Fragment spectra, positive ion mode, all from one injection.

spec = Spectrum(title="S1", charge_state="1+", precursor_mz=476.3733, peaks=[(85.0286,100,"C4H5O2+"),(476.3751,58,"C29H50NO4+ precursor"),(67.0545,21,"C5H7+"),(60.0813,11,"C3H10N+"),(144.1011,10,"C7H14NO2+"),(95.0856,9,"C7H11+"),(93.0700,7,"C7H9+"),(172.9517,7),(81.0697,7,"C6H9+"),(107.0859,7,"C8H11+"),(69.0703,7,"C5H9+"),(209.0755,6),(154.9403,6),(390.8389,6),(136.0023,6),(314.8268,5),(119.0859,5,"C9H11+"),(169.1234,5,"C10H17O2+")])
ID: The ion is C29H50NO4+. Class: Fatty Acyls. Observed at 406 s.

spec = Spectrum(title="S2", charge_state="1+", precursor_mz=734.3700, peaks=[(70.0655,100,"C4H8N+"),(86.0966,60,"C5H12N+"),(129.1023,40),(173.1289,28,"C8H17N2O2+"),(84.0809,27,"C5H10N+"),(84.0446,26,"C4H6NO+"),(72.0812,24,"C4H10N+"),(227.1020,23),(201.1238,20,"C9H17N2O3+"),(101.0711,17,"C4H9N2O+"),(102.0552,14,"C4H8NO2+"),(110.0712,13,"C5H8N3+"),(199.1078,13,"C9H15N2O3+"),(87.0556,7,"C3H7N2O+"),(217.0818,7,"C8H13N2O5+"),(157.1336,7,"C8H17N2O+"),(74.0603,7,"C3H8NO+"),(116.0709,6,"C5H10NO2+"),(186.0880,6,"C7H12N3O3+"),(171.1130,5,"C8H15N2O2+"),(129.0663,5,"C5H9N2O2+"),(243.1356,5,"C12H15N6+"),(120.0809,5,"C8H10N+"),(201.0869,5,"C8H13N2O4+"),(155.0814,5,"C7H11N2O2+"),(171.0758,5,"C7H11N2O3+"),(130.0501,5,"C5H8NO3+"),(169.0984,5)])
ID: C34H52N7O11+; most likely C34H51N7O11 as [M+H]+. No structure assigned. Observed at 158 s.

spec = Spectrum(title="S3", charge_state="1+", precursor_mz=539.2543, peaks=[(86.0966,100,"C5H12N+"),(120.0809,45,"C8H10N+"),(70.0655,32,"C4H8N+"),(72.0811,25,"C4H10N+"),(295.1288,20,"C14H19N2O5+"),(129.1024,20),(169.1337,20,"C9H17N2O+"),(84.0809,18,"C5H10N+"),(84.0445,18,"C4H6NO+"),(217.1370,15,"C10H21N2OS+"),(102.0551,15,"C4H8NO2+"),(148.0606,13,"C5H10NO4+"),(159.0768,12,"C6H11N2O3+"),(110.0714,11,"C5H8N3+"),(245.1331,8,"C19H17+"),(88.0396,6,"C3H6NO2+"),(87.0998,5),(104.0528,5,"C4H10NS+"),(130.0501,5,"C5H8NO3+"),(187.0715,5,"C7H11N2O4+"),(56.0501,5,"C3H6N+"),(251.1217,4,"C13H19N2OS+"),(136.0759,4,"C8H10NO+"),(159.0598,4,"C6H11N2OS+"),(199.1805,4,"C11H23N2O+"),(171.0767,4,"C7H11N2O3+"),(215.1398,4,"C10H19N2O3+"),(101.0710,4,"C4H9N2O+")])
ID: C25H39N4O7S+; most likely C25H38N4O7S as [M+H]+. No structure assigned. Observed at 178 s.
Chance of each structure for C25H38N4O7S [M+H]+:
- CCC(C)C(N)C(=O)NC(CCSC)C(=O)NC(Cc1ccccc1)C(=O)NC(CCC(=O)O)C(=O)O (in silico): 10%
- CSCCC(NC(=O)C(N)CC(C)C)C(=O)NC(Cc1ccccc1)C(=O)NC(CCC(=O)O)C(=O)O (in silico): 7%
- something else: 83%

spec = Spectrum(title="S4", charge_state="1+", precursor_mz=240.2684, peaks=[(240.2686,100,"C16H34N+ precursor"),(58.0657,63,"C3H8N+"),(84.9599,28),(125.0001,24),(86.0966,19,"C5H12N+"),(181.0264,18),(57.0705,15,"C4H9+"),(81.0699,8,"C6H9+"),(71.0859,7,"C5H11+"),(83.0859,5,"C6H11+"),(95.0852,5,"C7H11+"),(101.0593,4),(61.9798,4)])
ID: The ion is C16H34N+. Observed at 402 s.
Chance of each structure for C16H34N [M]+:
- dimethyl-prop-2-enyl-undecylazanium, C=CC[N+](C)(C)CCCCCCCCCCC: 32%
- something else: 68%

spec = Spectrum(title="S5", charge_state="1+", precursor_mz=532.3105, peaks=[(532.3111,100,"C25H43N5NaO6+ precursor"),(435.2581,28,"C20H36N4NaO5+ (loss of C5H7NO)"),(86.0966,27,"C5H12N+"),(338.2050,18),(70.0655,15,"C4H8N+"),(136.0759,13,"C8H10NO+"),(138.0527,7,"C5H9NNaO2+"),(235.1057,7,"C10H16N2NaO3+"),(129.1024,6),(72.0811,6,"C4H10N+"),(84.0809,5,"C5H10N+"),(292.1992,5),(102.0551,4,"C4H8NO2+"),(249.1596,4,"C14H21N2O2+"),(201.1235,4,"C9H17N2O3+"),(84.0446,4,"C4H6NO+"),(229.1554,3,"C11H21N2O3+"),(157.1341,3,"C8H17N2O+"),(110.0712,3,"C5H8N3+"),(112.0368,3,"C3H7NNaO2+"),(164.0684,2,"C7H11NNaO2+"),(120.0809,2,"C8H10N+"),(209.0899,2,"C8H14N2NaO3+"),(436.2585,2),(419.2686,2),(300.1558,2,"C13H22N3O5+"),(137.0793,2),(306.1422,2)])
ID: C25H43N5NaO6+; most likely C25H43N5O6 as [M+Na]+. No structure assigned. Class: Polypeptides. Observed at 159 s.

spec = Spectrum(title="S6", charge_state="1+", precursor_mz=355.2340, peaks=[(196.1447,100,"C10H18N3O+"),(86.0966,85,"C5H12N+"),(83.0606,39,"C4H7N2+"),(70.0655,37,"C4H8N+"),(224.1398,29,"C11H18N3O2+"),(132.1020,20,"C6H14NO2+"),(355.2347,19,"C17H31N4O4+ precursor"),(84.0810,19,"C5H10N+"),(110.0715,17,"C5H8N3+"),(72.0811,16,"C4H10N+"),(197.1286,14,"C10H17N2O2+"),(84.0446,11,"C4H6NO+"),(129.1021,11),(120.0809,10,"C8H10N+"),(242.1507,7,"C11H20N3O3+"),(156.0773,6,"C6H10N3O2+"),(197.1478,5),(129.0659,3),(113.0713,3),(197.1655,3),(56.0501,2),(69.0703,2),(102.0550,2),(101.0713,2),(74.0603,2),(87.0998,1),(130.0867,1),(60.0447,1)])
ID: The ion is C17H31N4O4+. This ion alone may not settle the call. Observed at 159 s.

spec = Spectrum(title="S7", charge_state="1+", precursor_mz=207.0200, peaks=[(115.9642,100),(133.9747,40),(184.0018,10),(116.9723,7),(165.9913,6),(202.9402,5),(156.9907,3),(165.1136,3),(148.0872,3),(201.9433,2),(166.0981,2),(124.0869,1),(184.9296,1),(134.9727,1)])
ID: No confident match or formula. Observed at 465 s.

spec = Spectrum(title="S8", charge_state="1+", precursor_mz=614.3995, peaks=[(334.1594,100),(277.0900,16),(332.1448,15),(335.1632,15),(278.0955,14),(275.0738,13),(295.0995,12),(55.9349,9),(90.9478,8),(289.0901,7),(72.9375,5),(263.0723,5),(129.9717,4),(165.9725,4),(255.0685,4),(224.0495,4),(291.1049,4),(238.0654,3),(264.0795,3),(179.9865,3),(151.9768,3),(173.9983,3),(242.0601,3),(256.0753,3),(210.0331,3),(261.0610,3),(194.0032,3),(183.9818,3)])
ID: No confident match or formula. Observed at 474 s.

spec = Spectrum(title="S9", charge_state="1+", precursor_mz=732.5932, peaks=[(184.0735,100,"C5H15NO4P+"),(71.0860,21,"C5H11+"),(57.0703,20,"C4H9+"),(86.0966,12,"C5H12N+"),(57.0339,12,"C3H5O+"),(85.1014,11,"C6H13+"),(591.5687,7),(185.0770,4),(124.9995,4),(59.0497,3),(264.1001,3),(537.1514,3)])
ID: The ion is C41H83NO7P+. Class: Glycerophospholipids. Observed at 518 s.

spec = Spectrum(title="S10", charge_state="1+", precursor_mz=522.2560, peaks=[(217.1185,100,"C9H17N2O4+"),(70.0655,77,"C4H8N+"),(120.0809,66,"C8H10N+"),(86.0966,18,"C5H12N+"),(84.0809,7,"C5H10N+"),(199.1077,6,"C9H15N2O3+"),(129.1023,6),(364.1872,5,"C18H26N3O5+"),(72.0811,5,"C4H10N+"),(84.0446,5,"C4H6NO+"),(110.0715,5,"C5H8N3+"),(136.0759,4,"C8H10NO+"),(102.0550,4),(218.1219,4),(288.1332,3),(200.1395,3),(156.0768,2),(141.0659,2),(116.0705,2),(121.0841,2),(71.0688,2),(133.0610,2),(101.0709,2),(277.1177,2),(130.0501,2),(245.1285,2),(141.1023,2),(207.1130,2)])
ID: C24H36N5O8+; most likely C24H35N5O8 as [M+H]+. No structure assigned. Observed at 144 s.

spec = Spectrum(title="S11", charge_state="1+", precursor_mz=438.3000, peaks=[(266.2846,100,"C18H36N+"),(284.2962,44,"C18H38NO+"),(112.9998,26,"CH6O4P+"),(438.2990,16,"C21H45NO6P+ precursor"),(267.2882,12),(420.2864,10,"C21H43NO5P+ (loss of H2O)"),(155.0104,7,"C3H8O5P+"),(169.0257,7,"C4H10O5P+"),(81.0700,7,"C6H9+"),(268.2005,7),(168.0885,7),(244.9212,7),(125.8379,6),(84.0807,6,"C5H10N+"),(57.0702,5,"C4H9+")])
ID: The ion is C21H45NO6P+. Observed at 419 s.

spec = Spectrum(title="S12", charge_state="1+", precursor_mz=352.1869, peaks=[(207.1130,100,"C11H15N2O2+"),(86.0966,85,"C5H12N+"),(70.0655,79,"C4H8N+"),(253.1523,58),(120.0809,53,"C8H10N+"),(72.0811,37,"C4H10N+"),(84.0810,32,"C5H10N+"),(129.1023,30),(110.0714,25,"C5H8N3+"),(84.0446,19,"C4H6NO+"),(140.0683,18),(136.0758,17,"C8H10NO+"),(87.0555,17,"C3H7N2O+"),(60.0449,14,"C2H6NO+"),(162.0917,14,"C10H12NO+"),(235.1072,14,"C12H15N2O3+"),(88.0394,10,"C3H6NO2+"),(102.0551,7,"C4H8NO2+"),(116.0709,7,"C5H10NO2+"),(74.0603,7,"C3H8NO+"),(208.1157,6),(201.1236,6,"C9H17N2O3+"),(157.0972,6,"C7H13N2O2+"),(239.1139,6),(193.0972,6,"C10H13N2O2+"),(156.0770,6,"C6H10N3O2+"),(56.0499,5,"C3H6N+"),(130.0499,5,"C5H8NO3+")])
ID: C17H26N3O5+; most likely C17H25N3O5 as [M+H]+. No structure assigned. Observed at 143 s.

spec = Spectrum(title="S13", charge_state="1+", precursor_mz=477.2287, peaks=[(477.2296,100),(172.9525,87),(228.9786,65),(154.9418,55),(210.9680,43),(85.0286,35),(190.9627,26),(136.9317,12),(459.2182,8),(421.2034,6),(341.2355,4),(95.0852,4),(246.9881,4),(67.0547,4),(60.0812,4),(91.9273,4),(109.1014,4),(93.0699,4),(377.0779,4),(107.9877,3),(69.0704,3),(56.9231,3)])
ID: Unassigned. Observed at 407 s.

spec = Spectrum(title="S14", charge_state="1+", precursor_mz=530.3190, peaks=[(86.0966,100,"C5H12N+"),(201.1236,41,"C9H17N2O3+"),(229.1187,25,"C10H17N2O4+"),(70.0655,15,"C4H8N+"),(171.1130,8,"C8H15N2O2+"),(302.2073,7,"C14H28N3O4+"),(189.1235,7,"C8H17N2O3+"),(120.0809,6,"C8H10N+"),(72.0811,5,"C4H10N+"),(132.1021,4,"C6H14NO2+"),(143.1181,4),(157.1336,4),(69.0703,3),(84.0810,3),(87.0999,3),(129.1025,3),(342.2035,3),(183.1132,3),(156.1020,2),(84.0446,2),(141.1027,2),(159.0920,2),(74.0604,2),(229.1517,2),(88.0394,2),(399.2250,2),(202.1276,2),(110.0715,1)])
ID: C24H44N5O8+; most likely C24H43N5O8 as [M+H]+. No structure assigned. Class: Carboxylic acids and derivatives. Observed at 200 s.

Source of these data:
Source: Mus musculus
Mass spectrometer: Q Exactive
Material: stomach
Method: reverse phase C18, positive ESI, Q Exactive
Extract: methanol-water (1:1)
Study: ABX 3D Mouse Plates 1-16
Tags: 3DMouse
